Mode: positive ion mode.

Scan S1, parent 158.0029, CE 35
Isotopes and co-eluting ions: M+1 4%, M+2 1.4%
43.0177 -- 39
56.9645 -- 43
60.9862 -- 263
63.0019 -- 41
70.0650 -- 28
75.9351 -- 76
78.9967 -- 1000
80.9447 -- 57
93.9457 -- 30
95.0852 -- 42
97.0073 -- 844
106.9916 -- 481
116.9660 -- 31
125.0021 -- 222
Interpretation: Unassigned. RT = 6.1 min

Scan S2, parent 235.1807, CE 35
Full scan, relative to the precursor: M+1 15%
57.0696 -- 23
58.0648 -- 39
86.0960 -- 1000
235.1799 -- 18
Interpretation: Ion C14H23N2O+, likely [M+H]+ of C14H22N2O; structure open. Estimated probability 0.99. RT = 6.0 min.
Fragment ions: 235.1799 C14H23N2O+ precursor | 86.0960 C5H12N+

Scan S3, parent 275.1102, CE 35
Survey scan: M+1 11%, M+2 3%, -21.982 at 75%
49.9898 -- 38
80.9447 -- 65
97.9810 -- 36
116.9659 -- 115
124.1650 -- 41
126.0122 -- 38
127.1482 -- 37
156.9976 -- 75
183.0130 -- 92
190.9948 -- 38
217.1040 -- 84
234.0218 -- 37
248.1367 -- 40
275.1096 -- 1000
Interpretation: Unknown. RT = 6.0 min

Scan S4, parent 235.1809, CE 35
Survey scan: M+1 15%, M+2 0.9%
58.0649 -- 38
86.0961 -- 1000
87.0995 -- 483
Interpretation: Ion C14H23N2O+, likely [M+H]+ of C14H22N2O; structure open. Likely class: Benzene and substituted derivatives. Estimated probability 0.99. RT = 6.5 min.
Fragment ions: 86.0961 C5H12N+

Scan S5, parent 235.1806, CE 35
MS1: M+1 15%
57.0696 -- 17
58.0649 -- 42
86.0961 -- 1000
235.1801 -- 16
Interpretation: Ion C14H23N2O+, likely [M+H]+ of C14H22N2O; structure open. Estimated probability 0.99. RT = 6.3 min.
Fragment ions: 235.1801 C14H23N2O+ precursor | 86.0961 C5H12N+ | 58.0649 C3H8N+

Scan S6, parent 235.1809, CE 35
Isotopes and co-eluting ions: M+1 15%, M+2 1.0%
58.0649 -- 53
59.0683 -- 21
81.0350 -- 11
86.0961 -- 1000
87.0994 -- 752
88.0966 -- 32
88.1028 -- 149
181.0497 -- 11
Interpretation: Ion C14H23N2O+, likely [M+H]+ of C14H22N2O; structure open. Likely class: Benzene and substituted derivatives. Estimated probability 0.99. RT = 6.4 min.
Fragment ions: 86.0961 C5H12N+ | 58.0649 C3H8N+

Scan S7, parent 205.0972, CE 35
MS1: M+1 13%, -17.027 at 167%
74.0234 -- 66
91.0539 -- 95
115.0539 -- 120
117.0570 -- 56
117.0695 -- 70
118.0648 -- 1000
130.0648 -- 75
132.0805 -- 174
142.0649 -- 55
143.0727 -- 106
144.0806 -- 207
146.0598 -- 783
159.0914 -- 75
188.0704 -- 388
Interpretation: C11H12N2O2, seen as [M+H]+. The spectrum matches Tryptophan, NC(Cc1c[nH]c2ccccc12)C(=O)O (MSI level 2). (Organoheterocyclic compounds > Indoles and derivatives). RT = 5.7 min.
Fragment ions: 188.0704 C11H10NO2+ (loss of NH3) | 159.0914 C10H11N2+ tryptophan immonium | 146.0598 C9H8NO+ (loss of C2H5NO) | 144.0806 C10H10N+ (loss of CH3NO2) | 143.0727 C10H9N+• | 142.0649 C10H8N+ (loss of CH5NO2) | 132.0805 C9H10N+ (loss of C2H3NO2) | 130.0648 C9H8N+ indolylmethyl (quinolinium) | 118.0648 C8H8N+ (loss of C3H5NO2) | 117.0695 C9H9+ (loss of C2H4N2O2) | 115.0539 C9H7+ (loss of C2H6N2O2) | 91.0539 C7H7+ | 74.0234 C2H4NO2+

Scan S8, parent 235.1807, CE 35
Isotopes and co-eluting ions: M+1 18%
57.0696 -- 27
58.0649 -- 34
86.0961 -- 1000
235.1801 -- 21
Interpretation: Ion C14H23N2O+, likely [M+H]+ of C14H22N2O; structure open. Estimated probability 0.99. RT = 5.7 min.
Fragment ions: 235.1801 C14H23N2O+ precursor | 86.0961 C5H12N+

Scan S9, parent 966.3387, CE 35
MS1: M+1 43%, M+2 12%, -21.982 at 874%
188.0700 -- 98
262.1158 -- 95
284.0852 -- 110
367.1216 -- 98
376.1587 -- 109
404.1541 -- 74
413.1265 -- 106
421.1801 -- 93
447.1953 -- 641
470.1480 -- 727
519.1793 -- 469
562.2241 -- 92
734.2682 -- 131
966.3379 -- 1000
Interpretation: Unassigned. RT = 5.8 min

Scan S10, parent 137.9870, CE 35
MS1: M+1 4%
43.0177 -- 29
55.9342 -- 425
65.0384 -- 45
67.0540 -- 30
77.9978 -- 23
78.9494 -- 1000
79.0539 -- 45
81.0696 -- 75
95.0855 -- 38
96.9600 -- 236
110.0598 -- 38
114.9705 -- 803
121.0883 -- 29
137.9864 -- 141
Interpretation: No annotation. RT = 6.1 min

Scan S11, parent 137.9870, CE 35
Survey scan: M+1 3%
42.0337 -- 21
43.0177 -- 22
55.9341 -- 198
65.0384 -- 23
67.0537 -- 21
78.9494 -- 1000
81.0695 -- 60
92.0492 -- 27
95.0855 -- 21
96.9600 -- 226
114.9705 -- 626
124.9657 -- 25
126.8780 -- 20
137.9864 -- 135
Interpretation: Unassigned. RT = 5.7 min

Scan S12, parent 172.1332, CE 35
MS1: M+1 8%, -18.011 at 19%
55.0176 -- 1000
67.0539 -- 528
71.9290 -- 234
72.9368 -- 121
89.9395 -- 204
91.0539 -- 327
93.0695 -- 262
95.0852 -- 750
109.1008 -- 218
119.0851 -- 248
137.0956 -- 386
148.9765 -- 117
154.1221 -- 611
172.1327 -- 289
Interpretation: [M+H]+ of gabapentin (C9H17NO2); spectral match. NCC1(CC(=O)O)CCCCC1. Belongs to Organic acids and derivatives / Carboxylic acids and derivatives. RT = 5.9 min.
Fragment ions: 172.1327 C9H18NO2+ precursor | 154.1221 C9H16NO+ (loss of H2O) | 137.0956 C9H13O+ (loss of H2O + NH3) | 119.0851 C9H11+ (loss of 2 H2O + NH3) | 109.1008 C8H13+ (loss of CH5NO2) | 95.0852 C7H11+ (loss of C2H7NO2) | 93.0695 C7H9+ (loss of C2H9NO2) | 91.0539 C7H7+ (loss of C2H11NO2) | 67.0539 C5H7+ | 55.0176 C3H3O+

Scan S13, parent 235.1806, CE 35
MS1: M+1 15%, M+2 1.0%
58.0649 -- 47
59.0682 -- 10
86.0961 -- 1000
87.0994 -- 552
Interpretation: Ion C14H23N2O+, likely [M+H]+ of C14H22N2O; structure open. Likely class: Benzene and substituted derivatives. Estimated probability 0.99. RT = 6.4 min.
Fragment ions: 86.0961 C5H12N+ | 58.0649 C3H8N+

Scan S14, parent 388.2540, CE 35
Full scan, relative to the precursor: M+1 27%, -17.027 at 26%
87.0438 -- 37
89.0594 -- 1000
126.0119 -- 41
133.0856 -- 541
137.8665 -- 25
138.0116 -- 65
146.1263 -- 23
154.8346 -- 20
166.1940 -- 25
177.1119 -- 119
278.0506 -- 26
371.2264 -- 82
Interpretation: Octaethylene glycol, OCCOCCOCCOCCOCCOCCOCCOCCO or a close isomer (C16H34O9, [M+NH4]+). Likely class: Organooxygen compounds. Estimated probability 0.92. RT = 6.5 min.
Candidates for C16H34O9 [M+NH4]+, with the chance of each: 0.45 Octaethylene glycol, OCCOCCOCCOCCOCCOCCOCCOCCO | 0.55 not listed
Fragment ions: 371.2264 C16H35O9+ (loss of NH3) | 177.1119 C8H17O4+ | 133.0856 C6H13O3+ | 89.0594 C4H9O2+

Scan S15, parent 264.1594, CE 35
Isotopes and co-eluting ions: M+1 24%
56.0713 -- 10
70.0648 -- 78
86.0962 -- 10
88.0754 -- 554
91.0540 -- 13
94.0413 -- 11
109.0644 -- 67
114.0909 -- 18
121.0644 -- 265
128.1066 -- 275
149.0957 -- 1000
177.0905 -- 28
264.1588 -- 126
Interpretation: Composition C15H22NO3+; not identified further. Likely class: Organooxygen compounds. Estimated probability 1.00. RT = 6.6 min.
Fragment ions: 264.1588 C15H22NO3+ precursor | 149.0957 C10H13O+ | 128.1066 C7H14NO+ | 121.0644 C8H9O+ | 109.0644 C7H9O+ | 88.0754 C4H10NO+ | 70.0648 C4H8N+

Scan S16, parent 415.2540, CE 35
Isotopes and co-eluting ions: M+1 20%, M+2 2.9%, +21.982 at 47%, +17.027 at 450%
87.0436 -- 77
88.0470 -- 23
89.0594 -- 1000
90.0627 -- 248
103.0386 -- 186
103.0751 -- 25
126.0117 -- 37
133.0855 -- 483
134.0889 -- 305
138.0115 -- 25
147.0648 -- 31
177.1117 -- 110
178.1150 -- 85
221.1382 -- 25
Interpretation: C18H38O10, seen as [M+H]+; assigned to Nonaethylene glycol, OCCOCCOCCOCCOCCOCCOCCOCCOCCO. Likely class: Organooxygen compounds. Estimated probability 0.94. RT = 6.5 min.
Candidates for C18H38O10 [M+H]+, with the chance of each: 0.94 Nonaethylene glycol, OCCOCCOCCOCCOCCOCCOCCOCCOCCO | 0.06 not listed
Fragment ions: 177.1117 C8H17O4+ | 133.0855 C6H13O3+ | 103.0386 C4H7O3+ | 89.0594 C4H9O2+ | 87.0436 C4H7O2+

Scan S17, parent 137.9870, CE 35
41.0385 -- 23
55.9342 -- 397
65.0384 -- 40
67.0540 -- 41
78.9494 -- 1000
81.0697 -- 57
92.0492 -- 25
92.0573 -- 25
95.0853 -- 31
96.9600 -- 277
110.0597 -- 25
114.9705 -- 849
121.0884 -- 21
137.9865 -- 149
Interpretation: Not annotated. RT = 6.1 min

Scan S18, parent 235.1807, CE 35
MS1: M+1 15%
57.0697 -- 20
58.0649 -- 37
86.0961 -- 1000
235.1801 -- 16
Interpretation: Ion C14H23N2O+, likely [M+H]+ of C14H22N2O; structure open. Estimated probability 0.99. RT = 6.2 min.
Fragment ions: 235.1801 C14H23N2O+ precursor | 86.0961 C5H12N+

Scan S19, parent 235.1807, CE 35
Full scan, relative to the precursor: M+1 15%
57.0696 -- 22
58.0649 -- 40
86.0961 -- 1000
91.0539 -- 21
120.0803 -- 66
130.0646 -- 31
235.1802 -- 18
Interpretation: Ion C14H23N2O+, likely [M+H]+ of C14H22N2O; structure open. Estimated probability 0.99. RT = 5.8 min.
Fragment ions: 235.1802 C14H23N2O+ precursor | 120.0803 C8H10N+ | 86.0961 C5H12N+

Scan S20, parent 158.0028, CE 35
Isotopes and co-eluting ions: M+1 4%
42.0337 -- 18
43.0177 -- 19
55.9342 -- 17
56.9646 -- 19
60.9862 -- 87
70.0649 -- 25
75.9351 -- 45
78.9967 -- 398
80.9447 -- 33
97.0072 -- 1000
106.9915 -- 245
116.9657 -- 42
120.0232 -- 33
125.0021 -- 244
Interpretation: Unknown. RT = 5.9 min

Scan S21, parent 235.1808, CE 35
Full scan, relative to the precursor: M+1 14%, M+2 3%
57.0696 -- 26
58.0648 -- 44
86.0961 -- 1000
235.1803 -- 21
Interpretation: Ion C14H23N2O+, likely [M+H]+ of C14H22N2O; structure open. Estimated probability 0.99. RT = 5.6 min.
Fragment ions: 235.1803 C14H23N2O+ precursor | 86.0961 C5H12N+ | 58.0648 C3H8N+

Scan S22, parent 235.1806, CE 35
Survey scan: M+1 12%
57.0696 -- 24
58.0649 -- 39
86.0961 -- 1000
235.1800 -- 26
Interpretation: Ion C14H23N2O+, likely [M+H]+ of C14H22N2O; structure open. Estimated probability 0.99. RT = 6.1 min.
Fragment ions: 235.1800 C14H23N2O+ precursor | 86.0961 C5H12N+

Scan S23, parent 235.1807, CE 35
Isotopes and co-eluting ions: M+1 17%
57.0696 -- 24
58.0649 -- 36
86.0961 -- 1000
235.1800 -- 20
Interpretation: Ion C14H23N2O+, likely [M+H]+ of C14H22N2O; structure open. Estimated probability 0.99. RT = 6.1 min.
Fragment ions: 235.1800 C14H23N2O+ precursor | 86.0961 C5H12N+

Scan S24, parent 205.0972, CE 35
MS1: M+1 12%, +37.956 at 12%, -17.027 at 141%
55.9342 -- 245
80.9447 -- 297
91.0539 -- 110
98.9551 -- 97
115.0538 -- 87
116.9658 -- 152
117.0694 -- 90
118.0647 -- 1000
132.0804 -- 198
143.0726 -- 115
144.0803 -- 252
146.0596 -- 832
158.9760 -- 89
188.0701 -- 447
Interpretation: Ion C11H13N2O2+, likely [M+H]+ of C11H12N2O2; structure open. Likely class: Indoles and derivatives. Estimated probability 0.77. RT = 5.9 min.
Candidates for C11H12N2O2 [M+H]+, with the chance of each: 0.38 Tryptophan, NC(Cc1c[nH]c2ccccc12)C(=O)O | 0.62 not listed
Fragment ions: 188.0701 C11H10NO2+ (loss of NH3) | 146.0596 C9H8NO+ (loss of C2H5NO) | 144.0803 C10H10N+ (loss of CH3NO2) | 143.0726 C10H9N+• | 132.0804 C9H10N+ (loss of C2H3NO2) | 118.0647 C8H8N+ (loss of C3H5NO2) | 117.0694 C9H9+ (loss of C2H4N2O2) | 115.0538 C9H7+ (loss of C2H6N2O2) | 91.0539 C7H7+

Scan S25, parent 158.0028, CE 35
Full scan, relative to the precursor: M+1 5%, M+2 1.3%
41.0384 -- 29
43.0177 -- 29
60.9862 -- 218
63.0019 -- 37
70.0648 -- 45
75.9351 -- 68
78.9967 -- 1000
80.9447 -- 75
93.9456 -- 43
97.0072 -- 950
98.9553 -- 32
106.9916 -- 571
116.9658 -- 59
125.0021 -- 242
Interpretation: Unknown. RT = 5.6 min

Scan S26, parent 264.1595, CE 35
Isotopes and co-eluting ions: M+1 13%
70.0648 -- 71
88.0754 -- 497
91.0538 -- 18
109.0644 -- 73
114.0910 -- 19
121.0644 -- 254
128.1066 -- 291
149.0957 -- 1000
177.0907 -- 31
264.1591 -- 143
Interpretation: Ion C15H22NO3+, likely [M+H]+ of C15H21NO3; structure open. Likely class: Organooxygen compounds. Estimated probability 0.99. RT = 6.6 min.
Candidates for C15H21NO3 [M+H]+, with the chance of each: 0.49 1-(4-methoxyphenyl)-2-methyl-2-morpholin-4-ylpropan-1-one, COc1ccc(C(=O)C(C)(C)N2CCOCC2)cc1 | 0.26 1-(3-methoxyphenyl)-2-methyl-2-morpholin-4-ylpropan-1-one, COc1cccc(C(=O)C(C)(C)N2CCOCC2)c1 | 0.25 not listed
Fragment ions: 264.1591 C15H22NO3+ precursor | 149.0957 C10H13O+ | 128.1066 C7H14NO+ | 121.0644 C8H9O+ | 109.0644 C7H9O+ | 88.0754 C4H10NO+ | 70.0648 C4H8N+

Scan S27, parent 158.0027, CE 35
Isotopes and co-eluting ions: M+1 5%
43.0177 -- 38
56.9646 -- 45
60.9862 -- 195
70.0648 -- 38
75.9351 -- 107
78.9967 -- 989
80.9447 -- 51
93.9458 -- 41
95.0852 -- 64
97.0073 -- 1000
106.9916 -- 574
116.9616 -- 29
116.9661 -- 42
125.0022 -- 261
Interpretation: Unassigned. RT = 6.5 min

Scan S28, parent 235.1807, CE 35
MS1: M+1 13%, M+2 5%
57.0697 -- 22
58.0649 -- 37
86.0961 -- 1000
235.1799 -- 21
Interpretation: Ion C14H23N2O+, likely [M+H]+ of C14H22N2O; structure open. Estimated probability 0.99. RT = 5.7 min.
Fragment ions: 235.1799 C14H23N2O+ precursor | 86.0961 C5H12N+

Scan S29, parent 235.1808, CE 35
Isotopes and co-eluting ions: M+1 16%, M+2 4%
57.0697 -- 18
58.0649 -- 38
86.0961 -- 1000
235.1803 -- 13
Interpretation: Ion C14H23N2O+, likely [M+H]+ of C14H22N2O; structure open. Estimated probability 0.99. RT = 5.9 min.
Fragment ions: 235.1803 C14H23N2O+ precursor | 86.0961 C5H12N+

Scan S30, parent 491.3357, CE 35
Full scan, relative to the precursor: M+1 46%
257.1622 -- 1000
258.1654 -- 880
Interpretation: Ion C28H44N4NaO2+, likely [2M+Na]+ of C14H22N2O; structure open. Another ion of the same compound would help confirm this. Estimated probability 0.92. RT = 6.4 min.
Fragment ions: 257.1622 C14H22N2NaO+

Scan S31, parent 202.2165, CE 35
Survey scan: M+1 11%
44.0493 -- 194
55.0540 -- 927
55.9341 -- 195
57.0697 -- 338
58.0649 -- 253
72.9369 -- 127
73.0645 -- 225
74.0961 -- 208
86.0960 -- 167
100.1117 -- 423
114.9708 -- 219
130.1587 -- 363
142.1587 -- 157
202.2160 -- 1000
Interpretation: Composition C12H28NO+; not identified further. Estimated probability 0.98. RT = 6.5 min.
Fragment ions: 202.2160 C12H28NO+ precursor | 142.1587 C9H20N+ (loss of C3H8O) | 130.1587 C8H20N+ (loss of C4H8O) | 100.1117 C6H14N+ | 86.0960 C5H12N+ | 74.0961 C4H12N+ | 73.0645 C4H9O+ | 58.0649 C3H8N+ | 57.0697 C4H9+ | 55.0540 C4H7+ | 44.0493 C2H6N+

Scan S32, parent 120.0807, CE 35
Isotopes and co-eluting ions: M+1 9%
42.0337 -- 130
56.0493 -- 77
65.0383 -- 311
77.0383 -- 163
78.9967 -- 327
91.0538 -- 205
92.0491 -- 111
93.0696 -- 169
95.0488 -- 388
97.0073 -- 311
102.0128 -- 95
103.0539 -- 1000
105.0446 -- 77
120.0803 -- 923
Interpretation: Composition C8H10N+; not identified further. Estimated probability 1.00. RT = 6.6 min.
Fragment ions: 120.0803 C8H10N+ precursor | 103.0539 C8H7+ (loss of NH3) | 93.0696 C7H9+ (loss of HCN) | 92.0491 C6H6N+ (loss of C2H4) | 91.0538 C7H7+ (loss of CH3N) | 77.0383 C6H5+ (loss of C2H5N) | 65.0383 C5H5+ (loss of C3H5N) | 56.0493 C3H6N+ (loss of C5H4) | 42.0337 C2H4N+ (loss of C6H6)

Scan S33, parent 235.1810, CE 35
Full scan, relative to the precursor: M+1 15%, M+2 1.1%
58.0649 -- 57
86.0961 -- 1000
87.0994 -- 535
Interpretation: Ion C14H23N2O+, likely [M+H]+ of C14H22N2O; structure open. Likely class: Benzene and substituted derivatives. Estimated probability 0.99. RT = 6.5 min.
Fragment ions: 86.0961 C5H12N+ | 58.0649 C3H8N+

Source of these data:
Species: Homo sapiens
Instrument: Thermo Orbitrap Fusion Lumos Tribrid
Sample metadata: time: day 28 after CAR T infusion; material: bone marrow serum; clinical group: leukemia, long-term responder to CD19 CAR T therapy; method: reversed-phase positive; treatment: CD19 CAR T cell therapy; outcome: Long-term responders
Dataset: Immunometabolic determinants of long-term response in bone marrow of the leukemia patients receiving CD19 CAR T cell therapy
